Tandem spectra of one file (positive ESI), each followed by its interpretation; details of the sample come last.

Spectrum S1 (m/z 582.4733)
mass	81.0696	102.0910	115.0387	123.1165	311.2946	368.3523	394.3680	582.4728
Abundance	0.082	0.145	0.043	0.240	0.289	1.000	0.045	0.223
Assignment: Fragments: 368.3523 C23H46NO2+, 311.2946 C20H39O2+, 123.1165 C9H15+. The ion is C34H64NO6+. Observed at 635 s.

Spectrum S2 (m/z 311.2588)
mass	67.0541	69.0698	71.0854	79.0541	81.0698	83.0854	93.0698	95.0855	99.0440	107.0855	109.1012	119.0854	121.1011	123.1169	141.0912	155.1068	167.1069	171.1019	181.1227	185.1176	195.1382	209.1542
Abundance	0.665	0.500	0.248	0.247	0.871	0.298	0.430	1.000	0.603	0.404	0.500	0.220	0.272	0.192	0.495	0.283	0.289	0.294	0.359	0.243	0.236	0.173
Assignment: Main product ions: 95.0855 C7H11+, 81.0698 C6H9+, 69.0698 C5H9+, 67.0541 C5H7+. Level 3: related to FA 18:3 methyl ester, with +H2O (+18.0106 Da). Ion formula C19H35O3+. The formula is firmer than the structure. Observed at 644 s.

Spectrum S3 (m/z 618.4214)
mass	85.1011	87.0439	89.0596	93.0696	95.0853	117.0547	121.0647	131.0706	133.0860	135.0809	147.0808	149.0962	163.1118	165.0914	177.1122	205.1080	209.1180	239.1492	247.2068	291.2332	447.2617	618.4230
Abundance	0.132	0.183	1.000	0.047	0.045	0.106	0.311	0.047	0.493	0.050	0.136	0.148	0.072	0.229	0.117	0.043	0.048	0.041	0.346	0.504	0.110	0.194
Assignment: C32H60NO10+; most likely C32H56O10 as [M+NH4]+. No structure assigned. Observed at 653 s.
Structure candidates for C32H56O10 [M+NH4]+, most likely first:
- CCCCCCCCCc1ccc(OCCOCCOCCOCCOCCOCCOCCOCCC(=O)O)cc1, p=30%
- CCCCCCCCCc1ccc(OCCOCCOCCOCCOCCOCCOCCOCC(=O)OC)cc1, p=3%
- not listed, p=67%

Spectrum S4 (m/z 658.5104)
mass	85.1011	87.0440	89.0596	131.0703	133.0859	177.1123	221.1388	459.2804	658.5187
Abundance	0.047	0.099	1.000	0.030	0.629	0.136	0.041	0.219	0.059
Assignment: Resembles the [M+NH4]+ spectrum of Polidocanol (CCCCCCCCCCCCOCCOCCOCCOCCOCCOCCOCCOCCOCCO, m/z 600.4681); the precursor differs by +C3H6O. That gives C33H68O11 ([M+NH4]+). The link is tentative. Observed at 653 s.

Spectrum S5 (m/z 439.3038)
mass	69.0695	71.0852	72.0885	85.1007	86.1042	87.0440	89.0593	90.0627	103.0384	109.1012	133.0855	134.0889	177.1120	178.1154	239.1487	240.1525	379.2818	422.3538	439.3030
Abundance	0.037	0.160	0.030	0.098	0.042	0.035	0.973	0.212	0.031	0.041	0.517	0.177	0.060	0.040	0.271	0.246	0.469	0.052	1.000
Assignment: C23H44NaO6+; most likely C23H44O6 as [M+Na]+. No structure assigned. Observed at 655 s.

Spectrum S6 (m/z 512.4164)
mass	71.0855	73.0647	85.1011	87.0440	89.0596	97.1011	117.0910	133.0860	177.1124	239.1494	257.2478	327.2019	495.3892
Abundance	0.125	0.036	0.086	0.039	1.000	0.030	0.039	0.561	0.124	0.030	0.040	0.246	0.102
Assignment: Fragment formulas: 327.2019 C14H31O8+, 133.0860 C6H13O3+, 89.0596 C4H9O2+, 71.0855 C5H11+. Level 3: related to the [M+NH4]+ ion of Polidocanol, CCCCCCCCCCCCOCCOCCOCCOCCOCCOCCOCCOCCOCCO, with -C4H8O2 (-88.0524 Da). So [M+NH4]+ of C26H54O8. Treat the relationship as a lead only. Observed at 656 s.

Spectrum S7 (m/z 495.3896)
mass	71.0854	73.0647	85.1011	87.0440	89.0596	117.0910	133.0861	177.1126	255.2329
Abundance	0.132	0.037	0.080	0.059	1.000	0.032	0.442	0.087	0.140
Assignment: Assigned ions: 177.1126 C8H17O4+, 133.0861 C6H13O3+, 89.0596 C4H9O2+, 71.0854 C5H11+. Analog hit: Laureth-5 | CCCCCCCCCCCCOCCOCCOCCOCCOCCO | [M+H]+ | delta +88.0524 | +C4H8O2. That gives C26H54O8 ([M+H]+). The link is tentative. Observed at 656 s.

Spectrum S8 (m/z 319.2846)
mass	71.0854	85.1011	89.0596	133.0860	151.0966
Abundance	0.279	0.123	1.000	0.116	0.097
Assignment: [M+H]+ of Triethylene Glycol Monododecyl Ether (C18H38O4); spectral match. CCCCCCCCCCCCOCCOCCOCCO The spectrum does not place double bonds or branches. Observed at 658 s.

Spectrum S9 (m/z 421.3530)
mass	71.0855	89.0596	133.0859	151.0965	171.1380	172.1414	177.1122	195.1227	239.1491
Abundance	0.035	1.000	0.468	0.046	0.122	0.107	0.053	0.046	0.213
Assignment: C23H49O6+; most likely C23H48O6 as [M+H]+. No structure assigned. Class: Organooxygen compounds. Observed at 668 s.
Structure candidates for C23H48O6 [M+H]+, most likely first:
- 2-[2-[2-[2-(2-tridecoxyethoxy)ethoxy]ethoxy]ethoxy]ethanol, CCCCCCCCCCCCCOCCOCCOCCOCCOCCO, p=30%
- not listed, p=70%

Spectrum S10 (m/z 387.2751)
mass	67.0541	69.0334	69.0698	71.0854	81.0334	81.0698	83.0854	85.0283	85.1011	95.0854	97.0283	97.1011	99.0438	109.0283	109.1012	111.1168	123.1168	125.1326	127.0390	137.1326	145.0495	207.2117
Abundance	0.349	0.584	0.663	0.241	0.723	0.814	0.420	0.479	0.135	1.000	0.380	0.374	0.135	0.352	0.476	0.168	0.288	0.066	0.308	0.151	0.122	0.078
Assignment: The ion is C21H39O6+. Observed at 669 s.

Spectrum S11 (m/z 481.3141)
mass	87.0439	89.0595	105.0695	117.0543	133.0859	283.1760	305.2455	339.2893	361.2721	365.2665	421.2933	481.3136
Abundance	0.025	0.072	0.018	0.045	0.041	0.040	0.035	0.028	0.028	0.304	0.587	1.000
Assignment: C25H46NaO7+; most likely C25H46O7 as [M+Na]+. No structure assigned. Class: Fatty Acyls. Observed at 671 s.
Structure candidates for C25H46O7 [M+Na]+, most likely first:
- CCCCCCCCCCCCCCCC(CC(=O)OC(CO)COC(C)=O)OC(C)=O, p=10%
- not listed, p=90%

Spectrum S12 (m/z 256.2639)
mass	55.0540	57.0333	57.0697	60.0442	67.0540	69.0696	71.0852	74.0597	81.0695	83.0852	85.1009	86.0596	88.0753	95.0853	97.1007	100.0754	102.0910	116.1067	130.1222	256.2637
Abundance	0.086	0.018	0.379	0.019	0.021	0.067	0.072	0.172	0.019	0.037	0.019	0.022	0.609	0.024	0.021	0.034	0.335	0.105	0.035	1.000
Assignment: Assigned ions: 116.1067 C6H14NO+, 102.0910 C5H12NO+, 88.0753 C4H10NO+, 74.0597 C3H8NO+, 57.0697 C4H9+, 55.0540 C4H7+. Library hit: Palmitamide; C16H33NO; [M+H]+; CCCCCCCCCCCCCCCC(N)=O. Lipid shorthand: FA 16:0 amide. Branching and double-bond position are not determined by this spectrum. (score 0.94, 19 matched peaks). Observed at 672 s.

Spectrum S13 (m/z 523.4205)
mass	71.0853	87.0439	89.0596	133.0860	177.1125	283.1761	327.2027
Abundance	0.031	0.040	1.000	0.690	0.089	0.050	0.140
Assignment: C28H59O8+; most likely C28H58O8 as [M+H]+. No structure assigned. Observed at 680 s.
Structure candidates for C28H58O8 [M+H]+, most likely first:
- CCCCCCCCCCCCCCOCCOCCOCCOCCOCCOCCOCCO, p=40%
- CCCCCCCCCCCCC(C)OCCOCCOCCOCCOCCOCCOCCO (in silico), p=4%
- not listed, p=56%

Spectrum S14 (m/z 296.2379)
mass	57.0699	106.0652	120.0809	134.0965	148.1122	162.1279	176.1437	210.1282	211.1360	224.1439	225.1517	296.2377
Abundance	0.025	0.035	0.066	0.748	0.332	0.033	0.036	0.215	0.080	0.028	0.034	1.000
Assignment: C21H30N+; most likely C21H29N as [M+H]+. No structure assigned. Observed at 690 s.

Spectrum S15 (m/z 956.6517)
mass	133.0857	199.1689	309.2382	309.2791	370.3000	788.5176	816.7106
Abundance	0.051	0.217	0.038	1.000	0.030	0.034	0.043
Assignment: No confident match or formula. Observed at 690 s.

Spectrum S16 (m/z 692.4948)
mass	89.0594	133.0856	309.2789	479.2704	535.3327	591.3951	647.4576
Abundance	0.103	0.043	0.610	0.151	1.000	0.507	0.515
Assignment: The ion is C34H71NNaO11+. This ion alone may not settle the call. Observed at 694 s.

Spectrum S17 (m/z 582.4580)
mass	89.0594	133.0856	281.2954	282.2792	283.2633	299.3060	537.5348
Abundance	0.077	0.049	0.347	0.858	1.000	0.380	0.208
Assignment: Fragments: 283.2633 C18H35O2+, 282.2792 C18H36NO+, 89.0594 C4H9O2+. The ion is C30H64NO9+. Class: Fatty Acyls. Observed at 697 s.

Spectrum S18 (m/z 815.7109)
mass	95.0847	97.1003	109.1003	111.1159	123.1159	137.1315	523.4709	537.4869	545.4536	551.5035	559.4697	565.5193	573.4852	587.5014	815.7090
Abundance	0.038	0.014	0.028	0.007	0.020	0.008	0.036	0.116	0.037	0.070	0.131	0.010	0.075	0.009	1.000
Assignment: Ion formula probably C50H96NaO6+. Observed at 698 s.

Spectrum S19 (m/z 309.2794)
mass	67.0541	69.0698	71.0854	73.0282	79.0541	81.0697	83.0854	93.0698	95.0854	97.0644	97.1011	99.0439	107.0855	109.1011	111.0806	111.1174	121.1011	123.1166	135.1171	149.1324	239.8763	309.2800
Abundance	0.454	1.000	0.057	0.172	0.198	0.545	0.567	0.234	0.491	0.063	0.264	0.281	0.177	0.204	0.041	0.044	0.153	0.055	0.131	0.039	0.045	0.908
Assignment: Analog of FA 16:1; mass difference +54.0470, +C4H6. Ion C20H37O2+, neutral C20H36O2. The formula is firmer than the structure. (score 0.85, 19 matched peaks). Observed at 701 s.

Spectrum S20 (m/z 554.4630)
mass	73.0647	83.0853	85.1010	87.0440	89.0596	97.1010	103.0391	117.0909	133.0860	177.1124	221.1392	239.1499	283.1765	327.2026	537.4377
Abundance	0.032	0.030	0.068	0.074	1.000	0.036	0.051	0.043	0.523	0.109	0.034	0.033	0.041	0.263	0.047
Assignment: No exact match. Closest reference: Polidocanol, CCCCCCCCCCCCOCCOCCOCCOCCOCCOCCOCCOCCOCCO ([M+NH4]+ 600.4681), shifted by -46.0055 (-CH2O2). Formula C29H60O8, [M+NH4]+. The scaffold is a hypothesis. Observed at 708 s.

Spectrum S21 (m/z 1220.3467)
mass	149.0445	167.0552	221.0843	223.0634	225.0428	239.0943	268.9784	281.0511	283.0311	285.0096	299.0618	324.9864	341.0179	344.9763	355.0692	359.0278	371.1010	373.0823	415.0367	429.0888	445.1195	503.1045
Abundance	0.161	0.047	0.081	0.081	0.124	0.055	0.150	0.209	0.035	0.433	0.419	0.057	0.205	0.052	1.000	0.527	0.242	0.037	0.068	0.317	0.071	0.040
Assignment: Unassigned. Observed at 716 s.

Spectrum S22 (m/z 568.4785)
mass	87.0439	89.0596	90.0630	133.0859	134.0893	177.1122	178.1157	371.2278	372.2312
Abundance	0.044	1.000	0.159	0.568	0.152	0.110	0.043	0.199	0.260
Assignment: C30H66NO8+; most likely C30H62O8 as [M+NH4]+. No structure assigned. Class: Organooxygen compounds. Observed at 728 s.
Structure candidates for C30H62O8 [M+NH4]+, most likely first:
- CCCCCCCCCCCCCCCCOCCOCCOCCOCCOCCOCCOCCO, p=51%
- not listed, p=49%

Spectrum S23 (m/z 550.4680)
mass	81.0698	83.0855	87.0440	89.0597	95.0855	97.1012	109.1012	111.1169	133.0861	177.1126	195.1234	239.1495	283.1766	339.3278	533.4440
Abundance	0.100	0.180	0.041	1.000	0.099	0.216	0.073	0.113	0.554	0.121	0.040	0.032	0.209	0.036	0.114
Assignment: The ion is C30H64NO7+. Class: Organooxygen compounds. Observed at 730 s.

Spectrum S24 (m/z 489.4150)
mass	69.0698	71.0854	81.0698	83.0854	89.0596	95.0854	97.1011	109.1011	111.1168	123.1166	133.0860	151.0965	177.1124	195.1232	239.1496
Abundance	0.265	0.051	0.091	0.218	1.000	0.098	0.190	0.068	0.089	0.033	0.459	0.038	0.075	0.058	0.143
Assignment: The ion is C28H57O6+. Class: Organooxygen compounds. Observed at 730 s.

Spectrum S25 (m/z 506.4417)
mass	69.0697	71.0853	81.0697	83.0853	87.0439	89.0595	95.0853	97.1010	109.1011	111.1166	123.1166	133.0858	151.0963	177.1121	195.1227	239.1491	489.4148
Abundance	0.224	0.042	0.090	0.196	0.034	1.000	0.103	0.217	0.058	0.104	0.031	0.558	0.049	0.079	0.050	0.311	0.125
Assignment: C28H60NO6+; most likely C28H56O6 as [M+NH4]+. No structure assigned. Class: Organooxygen compounds. Observed at 730 s.
Structure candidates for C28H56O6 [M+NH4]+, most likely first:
- CCCCCCCCC=CCCCCCCCCOCCOCCOCCOCCOCCO, p=49%
- not listed, p=51%

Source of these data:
Organism: Streptomyces coelicolor
Instrument: Orbitrap ID-X
This injection: method: Orbitrap ID-X LC-MS/MS; extract: ethyl acetate
Title: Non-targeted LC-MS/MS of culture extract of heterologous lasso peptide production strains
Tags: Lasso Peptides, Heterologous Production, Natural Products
